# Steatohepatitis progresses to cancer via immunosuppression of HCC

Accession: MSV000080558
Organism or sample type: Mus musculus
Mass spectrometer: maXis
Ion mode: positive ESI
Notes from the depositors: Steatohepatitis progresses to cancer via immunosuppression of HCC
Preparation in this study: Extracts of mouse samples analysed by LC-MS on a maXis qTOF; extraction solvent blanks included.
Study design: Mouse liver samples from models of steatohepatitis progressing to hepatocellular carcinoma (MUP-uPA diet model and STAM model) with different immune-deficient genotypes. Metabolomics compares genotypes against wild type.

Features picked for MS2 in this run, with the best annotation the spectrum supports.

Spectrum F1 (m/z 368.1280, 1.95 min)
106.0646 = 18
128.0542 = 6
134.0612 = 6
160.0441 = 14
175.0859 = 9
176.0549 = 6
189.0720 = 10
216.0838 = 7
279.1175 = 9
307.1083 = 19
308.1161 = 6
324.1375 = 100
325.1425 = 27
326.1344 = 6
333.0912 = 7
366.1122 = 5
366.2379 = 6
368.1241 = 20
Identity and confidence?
Likely formula C16H21N3O5S ([M+H]+, ion C16H22N3O5S+). Class: Carboxylic acids and derivatives. (p = 0.95).
Candidates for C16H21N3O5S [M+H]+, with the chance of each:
- CC1(C)SC(C(NC(=O)C(N)c2ccccc2)C(=O)O)NC1C(=O)O: 0.51
- not listed: 0.49

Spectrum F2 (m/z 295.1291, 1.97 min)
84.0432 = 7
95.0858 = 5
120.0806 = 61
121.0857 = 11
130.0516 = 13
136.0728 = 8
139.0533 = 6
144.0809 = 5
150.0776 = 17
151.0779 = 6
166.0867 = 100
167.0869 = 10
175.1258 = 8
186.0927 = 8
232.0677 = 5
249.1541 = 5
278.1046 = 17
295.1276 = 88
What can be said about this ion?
Glutamylphenylalanine, NC(CCC(=O)NC(Cc1ccccc1)C(=O)O)C(=O)O; C14H18N2O5, [M+H]+. No standard was run. Class: Carboxylic acids and derivatives. (p = 1.00).
Candidates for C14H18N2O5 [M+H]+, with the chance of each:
- Glutamylphenylalanine, NC(CCC(=O)NC(Cc1ccccc1)C(=O)O)C(=O)O: 1.00
- not listed: 0.00

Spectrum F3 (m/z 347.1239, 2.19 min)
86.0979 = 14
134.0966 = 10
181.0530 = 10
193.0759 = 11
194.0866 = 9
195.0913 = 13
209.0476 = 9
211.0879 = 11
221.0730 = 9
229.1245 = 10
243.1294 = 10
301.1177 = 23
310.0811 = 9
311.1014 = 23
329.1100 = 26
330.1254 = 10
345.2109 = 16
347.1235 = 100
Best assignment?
Fragments: 329.1100 C17H17N2O5+, 311.1014 C17H15N2O4+, 301.1177 C16H17N2O4+, 195.0913 C13H11N2+, 193.0759 C13H9N2+, 86.0979 C5H12N+. Ion formula probably C17H19N2O6+. (p = 0.68).
Candidates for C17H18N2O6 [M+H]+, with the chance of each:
- Nifedipine, COC(=O)C1=C(C)NC(C)=C(C(=O)OC)C1c1ccccc1[N+](=O)[O-]: 0.26
- not listed: 0.74
